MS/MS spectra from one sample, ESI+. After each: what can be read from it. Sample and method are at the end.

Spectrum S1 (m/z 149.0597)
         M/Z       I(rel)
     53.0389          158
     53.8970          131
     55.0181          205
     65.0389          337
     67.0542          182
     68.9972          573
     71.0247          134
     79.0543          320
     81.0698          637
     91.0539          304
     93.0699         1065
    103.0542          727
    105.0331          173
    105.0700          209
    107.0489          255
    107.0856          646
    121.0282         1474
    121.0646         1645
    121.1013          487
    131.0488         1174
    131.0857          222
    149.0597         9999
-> The ion is C9H9O2+. Estimated probability 1.00. Elutes at 567 s.
Peak formulas, by exact mass: m/z 53.0389 C4H5+ (C5H4O2 lost); m/z 55.0181 C3H3O+ (C6H6O lost); m/z 65.0389 C5H5+ (C4H4O2 lost); m/z 67.0542 C5H7+ (C4H2O2 lost); m/z 68.9972 C3HO2+ (C6H8 lost); m/z 79.0543 C6H7+ (C3H2O2 lost); m/z 91.0539 C7H7+ (C2H2O2 lost); m/z 93.0699 C7H9+ (C2O2 lost); m/z 103.0542 C8H7+ (CH2O2 lost); m/z 105.0331 C7H5O+ (C2H4O lost); m/z 105.0700 C8H9+ (CO2 lost); m/z 107.0489 C7H7O+ (C2H2O lost); m/z 121.0282 C7H5O2+ (C2H4 lost); m/z 121.0646 C8H9O+ (CO lost); m/z 131.0488 C9H7O+ (H2O lost); m/z 149.0597 C9H9O2+ precursor

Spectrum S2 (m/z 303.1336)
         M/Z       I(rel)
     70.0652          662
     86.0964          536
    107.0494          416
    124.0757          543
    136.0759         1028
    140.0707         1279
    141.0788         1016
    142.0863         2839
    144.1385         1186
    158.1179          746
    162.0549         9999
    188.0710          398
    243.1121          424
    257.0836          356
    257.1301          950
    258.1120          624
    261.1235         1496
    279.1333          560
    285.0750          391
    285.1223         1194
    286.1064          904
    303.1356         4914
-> The ion is C16H19N2O4+. Estimated probability 0.99. Elutes at 569 s.
Peak formulas, by exact mass: m/z 70.0652 C4H8N+; m/z 86.0964 C5H12N+; m/z 107.0494 C7H7O+; m/z 124.0757 C7H10NO+; m/z 136.0759 C8H10NO+; m/z 140.0707 C7H10NO2+; m/z 142.0863 C7H12NO2+; m/z 162.0549 C9H8NO2+; m/z 243.1121 C14H15N2O2+ (C2H4O2 lost); m/z 258.1120 C15H16NO3+ (CH3NO lost); m/z 261.1235 C14H17N2O3+ (C2H2O lost); m/z 285.1223 C16H17N2O3+ (H2O lost); m/z 286.1064 C16H16NO4+ (NH3 lost); m/z 303.1356 C16H19N2O4+ precursor

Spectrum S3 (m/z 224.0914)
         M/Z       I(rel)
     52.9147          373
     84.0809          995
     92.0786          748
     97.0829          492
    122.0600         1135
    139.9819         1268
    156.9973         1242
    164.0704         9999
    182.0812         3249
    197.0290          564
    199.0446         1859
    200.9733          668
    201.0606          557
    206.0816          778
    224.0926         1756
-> The ion is C11H14NO4+. Estimated probability 1.00. Elutes at 574 s.
Peak formulas, by exact mass: m/z 84.0809 C5H10N+; m/z 122.0600 C7H8NO+; m/z 164.0704 C9H10NO2+ (C2H4O2 lost); m/z 182.0812 C9H12NO3+ (C2H2O lost); m/z 206.0816 C11H12NO3+ (H2O lost); m/z 224.0926 C11H14NO4+ precursor

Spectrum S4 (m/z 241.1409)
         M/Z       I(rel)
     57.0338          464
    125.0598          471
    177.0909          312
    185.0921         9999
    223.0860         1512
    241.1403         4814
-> Unassigned. Elutes at 574 s.

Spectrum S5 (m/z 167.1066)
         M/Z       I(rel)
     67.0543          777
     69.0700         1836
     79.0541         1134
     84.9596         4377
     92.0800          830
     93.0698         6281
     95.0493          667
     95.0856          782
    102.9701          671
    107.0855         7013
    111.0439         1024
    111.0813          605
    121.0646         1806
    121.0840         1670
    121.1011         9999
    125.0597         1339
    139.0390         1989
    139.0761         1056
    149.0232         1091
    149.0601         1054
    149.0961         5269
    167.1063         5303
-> The ion is C10H15O2+. Estimated probability 1.00. Elutes at 575 s.
Peak formulas, by exact mass: m/z 67.0543 C5H7+; m/z 69.0700 C5H9+ (C5H6O2 lost); m/z 79.0541 C6H7+ (C4H8O2 lost); m/z 93.0698 C7H9+ (C3H6O2 lost); m/z 95.0493 C6H7O+ (C4H8O lost); m/z 95.0856 C7H11+ (C3H4O2 lost); m/z 107.0855 C8H11+ (C2H4O2 lost); m/z 111.0439 C6H7O2+ (C4H8 lost); m/z 111.0813 C7H11O+ (C3H4O lost); m/z 121.0646 C8H9O+ (C2H6O lost); m/z 121.1011 C9H13+ (CH2O2 lost); m/z 125.0597 C7H9O2+ (C3H6 lost); m/z 139.0761 C8H11O2+ (C2H4 lost); m/z 149.0961 C10H13O+ (H2O lost); m/z 167.1063 C10H15O2+ precursor

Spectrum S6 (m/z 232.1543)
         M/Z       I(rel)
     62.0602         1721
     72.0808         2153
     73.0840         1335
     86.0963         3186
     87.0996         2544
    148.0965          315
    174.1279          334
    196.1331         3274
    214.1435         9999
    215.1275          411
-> The ion is C11H22NO4+. Estimated probability 0.99. Elutes at 576 s.
Peak formulas, by exact mass: m/z 62.0602 C2H8NO+; m/z 72.0808 C4H10N+; m/z 86.0963 C5H12N+; m/z 196.1331 C11H18NO2+ (2 H2O lost); m/z 214.1435 C11H20NO3+ (H2O lost); m/z 215.1275 C11H19O4+ (NH3 lost)

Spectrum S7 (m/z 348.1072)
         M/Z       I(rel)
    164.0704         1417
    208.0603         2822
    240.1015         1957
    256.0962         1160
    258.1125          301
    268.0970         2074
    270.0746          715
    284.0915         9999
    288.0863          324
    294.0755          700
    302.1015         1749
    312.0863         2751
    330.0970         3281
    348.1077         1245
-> Likely formula C17H17NO7 ([M+H]+, ion C17H18NO7+). Estimated probability 0.96. Elutes at 579 s.
Peak formulas, by exact mass: m/z 164.0704 C9H10NO2+; m/z 208.0603 C10H10NO4+; m/z 240.1015 C15H14NO2+; m/z 256.0962 C15H14NO3+ (C2H4O4 lost); m/z 268.0970 C16H14NO3+ (CH4O4 lost); m/z 284.0915 C16H14NO4+ (CH2O2 + H2O lost); m/z 294.0755 C17H12NO4+ (3 H2O lost); m/z 302.1015 C16H16NO5+ (CH2O2 lost); m/z 312.0863 C17H14NO5+ (2 H2O lost); m/z 330.0970 C17H16NO6+ (H2O lost); m/z 348.1077 C17H18NO7+ precursor

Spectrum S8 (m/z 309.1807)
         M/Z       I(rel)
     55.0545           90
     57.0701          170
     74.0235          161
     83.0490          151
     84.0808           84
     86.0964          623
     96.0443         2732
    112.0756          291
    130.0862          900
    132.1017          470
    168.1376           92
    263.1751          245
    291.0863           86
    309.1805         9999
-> Tentative composition C16H25N2O4+. Estimated probability 0.71. Elutes at 580 s.
Peak formulas, by exact mass: m/z 57.0701 C4H9+; m/z 74.0235 C2H4NO2+; m/z 83.0490 C5H7O+; m/z 86.0964 C5H12N+; m/z 96.0443 C5H6NO+; m/z 112.0756 C6H10NO+; m/z 130.0862 C6H12NO2+; m/z 132.1017 C6H14NO2+; m/z 263.1751 C15H23N2O2+ (CH2O2 lost); m/z 309.1805 C16H25N2O4+ precursor

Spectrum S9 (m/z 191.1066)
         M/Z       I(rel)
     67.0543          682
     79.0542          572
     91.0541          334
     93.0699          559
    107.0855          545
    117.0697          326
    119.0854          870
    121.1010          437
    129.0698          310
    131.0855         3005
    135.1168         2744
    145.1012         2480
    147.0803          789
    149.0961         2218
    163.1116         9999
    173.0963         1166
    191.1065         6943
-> The ion is C12H15O2+. Estimated probability 1.00. Elutes at 581 s.
Peak formulas, by exact mass: m/z 67.0543 C5H7+; m/z 79.0542 C6H7+; m/z 93.0699 C7H9+ (C5H6O2 lost); m/z 107.0855 C8H11+ (C4H4O2 lost); m/z 119.0854 C9H11+ (C3H4O2 lost); m/z 121.1010 C9H13+ (C3H2O2 lost); m/z 131.0855 C10H11+ (C2H4O2 lost); m/z 135.1168 C10H15+ (C2O2 lost); m/z 145.1012 C11H13+ (CH2O2 lost); m/z 147.0803 C10H11O+ (C2H4O lost); m/z 149.0961 C10H13O+ (C2H2O lost); m/z 163.1116 C11H15O+ (CO lost); m/z 173.0963 C12H13O+ (H2O lost); m/z 191.1065 C12H15O2+ precursor

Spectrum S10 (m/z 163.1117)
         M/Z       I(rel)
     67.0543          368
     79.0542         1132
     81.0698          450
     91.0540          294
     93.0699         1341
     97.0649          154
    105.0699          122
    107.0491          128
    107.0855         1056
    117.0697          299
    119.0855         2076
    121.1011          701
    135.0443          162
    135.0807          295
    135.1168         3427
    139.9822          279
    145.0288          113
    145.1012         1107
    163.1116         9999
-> The ion is C11H15O+. Estimated probability 1.00. Elutes at 581 s.
Peak formulas, by exact mass: m/z 67.0543 C5H7+ (C6H8O lost); m/z 79.0542 C6H7+ (C5H8O lost); m/z 81.0698 C6H9+ (C5H6O lost); m/z 91.0540 C7H7+ (C4H8O lost); m/z 93.0699 C7H9+ (C4H6O lost); m/z 97.0649 C6H9O+ (C5H6 lost); m/z 107.0855 C8H11+ (C3H4O lost); m/z 117.0697 C9H9+ (C2H6O lost); m/z 119.0855 C9H11+ (C2H4O lost); m/z 121.1011 C9H13+ (C2H2O lost); m/z 135.0807 C9H11O+ (C2H4 lost); m/z 135.1168 C10H15+ (CO lost); m/z 145.1012 C11H13+ (H2O lost); m/z 163.1116 C11H15O+ precursor

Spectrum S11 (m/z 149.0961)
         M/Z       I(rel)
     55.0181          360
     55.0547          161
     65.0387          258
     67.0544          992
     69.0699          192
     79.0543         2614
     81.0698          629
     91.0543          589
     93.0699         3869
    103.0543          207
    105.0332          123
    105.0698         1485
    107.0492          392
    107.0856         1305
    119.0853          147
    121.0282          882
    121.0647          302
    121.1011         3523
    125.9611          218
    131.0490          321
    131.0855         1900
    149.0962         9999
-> The ion is C10H13O+. Estimated probability 1.00. Elutes at 584 s.
Peak formulas, by exact mass: m/z 55.0181 C3H3O+ (C7H10 lost); m/z 55.0547 C4H7+ (C6H6O lost); m/z 65.0387 C5H5+ (C5H8O lost); m/z 67.0544 C5H7+ (C5H6O lost); m/z 69.0699 C5H9+ (C5H4O lost); m/z 79.0543 C6H7+ (C4H6O lost); m/z 81.0698 C6H9+ (C4H4O lost); m/z 91.0543 C7H7+ (C3H6O lost); m/z 93.0699 C7H9+ (C3H4O lost); m/z 103.0543 C8H7+ (C2H6O lost); m/z 105.0698 C8H9+ (C2H4O lost); m/z 107.0492 C7H7O+ (C3H6 lost); m/z 107.0856 C8H11+ (C2H2O lost); m/z 121.0647 C8H9O+ (C2H4 lost); m/z 121.1011 C9H13+ (CO lost); m/z 131.0855 C10H11+ (H2O lost); m/z 149.0962 C10H13O+ precursor

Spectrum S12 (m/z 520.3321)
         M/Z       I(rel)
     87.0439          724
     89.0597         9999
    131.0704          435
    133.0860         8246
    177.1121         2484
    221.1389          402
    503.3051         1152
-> Putatively undecaethylene glycol (C22H46O12, [M+NH4]+): OCCOCCOCCOCCOCCOCCOCCOCCOCCOCCOCCO. Elutes at 585 s.
Peak formulas, by exact mass: m/z 87.0439 C4H7O2+; m/z 89.0597 C4H9O2+ (*CCOCCO); m/z 131.0704 C6H11O3+; m/z 133.0860 C6H13O3+ (*CCOCCOCCO); m/z 177.1121 C8H17O4+ (*CCOCCOCCOCCO); m/z 221.1389 C10H21O5+ (*CCOCCOCCOCCOCCO); m/z 503.3051 C22H47O12+ (NH3 lost)

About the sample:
Sample origin: Homo sapiens
Material: stool
Method: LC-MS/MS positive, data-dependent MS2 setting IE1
Treatment: omnivore diet
Extract: wet
Dataset: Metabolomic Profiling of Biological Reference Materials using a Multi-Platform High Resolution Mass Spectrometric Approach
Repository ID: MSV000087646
